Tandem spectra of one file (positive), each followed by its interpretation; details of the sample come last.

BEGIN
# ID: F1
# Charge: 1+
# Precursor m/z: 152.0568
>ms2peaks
108.0606(1238)
110.0361(3982) (C4H4N3O+ loss of CH2N2)
134.0498(1489)
135.0304(10000) (C5H3N4O+ loss of NH3)
135.9973(1270)
152.0555(4578) (precursor)
END
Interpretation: Composition C5H6N5O+; not identified further. (p = 1.00). RT = 26 s

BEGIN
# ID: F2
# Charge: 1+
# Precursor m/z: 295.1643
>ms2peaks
118.0684(486)
119.0503(2625) (C8H7O+)
136.0765(10000) (C8H10NO+)
137.0794(1191)
END
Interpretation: H-Tyr-Leu-OH, CC(C)CC(NC(=O)C(N)Cc1ccc(O)cc1)C(=O)O or a close isomer (C15H22N2O4, [M+H]+). Likely class: Carboxylic acids and derivatives. (p = 0.92). RT = 138 s.
Chance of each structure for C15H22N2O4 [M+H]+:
- H-Tyr-Leu-OH, CC(C)CC(NC(=O)C(N)Cc1ccc(O)cc1)C(=O)O, p=0.39
- H-Tyr-Ile-OH, CCC(C)C(NC(=O)C(N)Cc1ccc(O)cc1)C(=O)O, p=0.09
- something else, p=0.52

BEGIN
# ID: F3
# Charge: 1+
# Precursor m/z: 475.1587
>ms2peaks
107.0494(6479) (C7H7O+)
133.0648(10000) (C9H9O+)
134.0685(1068)
145.0660(1708) (C10H9O+)
159.0801(1064) (C11H11O+)
263.1062(4382) (C18H15O2+)
264.1070(978)
281.1177(4226) (C18H17O3+)
282.1209(1014)
299.1265(2394) (C18H19O4+)
END
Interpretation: Ion C24H27O10+, likely [M+H]+ of C24H26O10; structure open. (p = 0.97). RT = 219 s.
Chance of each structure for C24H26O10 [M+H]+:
- Enterolactone 3''-glucuronide, O=C1OCC(Cc2cccc(OC3OC(C(=O)O)C(O)C(O)C3O)c2)C1Cc1cccc(O)c1, p=0.36
- Enterolactone 3'-glucuronide, O=C1OCC(Cc2cccc(O)c2)C1Cc1cccc(OC2OC(C(=O)O)C(O)C(O)C2O)c1, p=0.32
- something else, p=0.32

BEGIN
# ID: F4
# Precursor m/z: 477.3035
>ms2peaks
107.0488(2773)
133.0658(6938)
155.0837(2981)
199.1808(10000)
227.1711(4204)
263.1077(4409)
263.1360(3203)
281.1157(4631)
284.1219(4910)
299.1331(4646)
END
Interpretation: No confident match or formula. RT = 224 s

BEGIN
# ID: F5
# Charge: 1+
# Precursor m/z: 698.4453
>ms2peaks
171.1492(1565) (C9H19N2O+)
199.1452(3403) (C10H19N2O2+)
229.1550(10000) (C11H21N2O3+)
268.1664(2360) (C13H22N3O3+)
272.1594(1808)
286.1763(2180)
339.2009(4619)
357.2149(3447)
371.2267(3174)
470.2933(2065)
END
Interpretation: Ion C33H60N7O9+, likely [M+H]+ of C33H59N7O9; structure open. (p = 0.95). RT = 225 s

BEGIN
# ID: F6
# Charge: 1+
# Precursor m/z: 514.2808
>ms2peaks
126.0232(3879) (C2H8NO3S+)
199.1485(2147) (C15H19+)
208.0643(2355) (C7H14NO4S+)
209.1316(5786) (C16H17+)
227.1438(4902) (C16H19O+)
253.1586(2659) (C18H21O+)
317.2262(2125) (C24H29+)
335.2364(10000) (C24H31O+)
336.2389(2581)
460.2474(3201)
END
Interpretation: C26H43NO7S, [M+H]+: CC(CCC(=O)NCCS(=O)(=O)O)C1CCC2C3C(O)CC4CC(=O)CCC4(C)C3CC(O)C12C or an isomer (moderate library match). RT = 235 s

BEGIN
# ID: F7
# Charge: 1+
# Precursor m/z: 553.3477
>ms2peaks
145.0601(2429) (C5H9N2O3+)
319.2404(3958) (C19H31N2O2+)
320.2432(2595) (C16H34NO5+)
337.2481(10000) (C19H33N2O3+)
338.2558(3240) (C16H36NO6+)
379.2526(2401)
394.2734(4441) (C26H36NO2+)
395.2812(2649) (C23H39O5+)
536.2382(9082)
537.2328(2246)
END
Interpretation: Ion C29H49N2O8+, likely [M+H]+ of C29H48N2O8; structure open. (p = 0.91). RT = 261 s.
Chance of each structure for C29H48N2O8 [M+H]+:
- CC(CCC(=O)NCC(=O)NC(CO)C(=O)O)C1CCC2C3C(O)CC4CC(O)CCC4(C)C3CC(O)C12C (in silico), p=0.19
- something else, p=0.81

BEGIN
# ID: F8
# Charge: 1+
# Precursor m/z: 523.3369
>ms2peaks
133.0611(2627) (C4H9N2O3+ (*NCC(=O)NCC(=O)O))
209.1330(1941) (C16H17+)
213.1640(1945) (C16H21+)
227.1446(1964) (C16H19O+)
293.2266(1956)
319.2404(4402) (C19H31N2O2+)
337.2508(10000) (C19H33N2O3+)
338.2554(2642)
394.2723(5483) (C26H36NO2+)
469.3082(2100) (C28H41N2O4+ loss of 3 H2O)
END
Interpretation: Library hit: CC(CCC(=O)NCC(=O)NCC(=O)O)C1CCC2C3C(O)CC4CC(O)CCC4(C)C3CC(O)C12C; C28H46N2O7; [M+H]+. RT = 266 s

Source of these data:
Source given for the study: animalia
Acquired on: maXis
Preparation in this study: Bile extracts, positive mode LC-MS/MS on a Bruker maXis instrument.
Method: positive mode LC-MS/MS, maXis
Material: bile
Title: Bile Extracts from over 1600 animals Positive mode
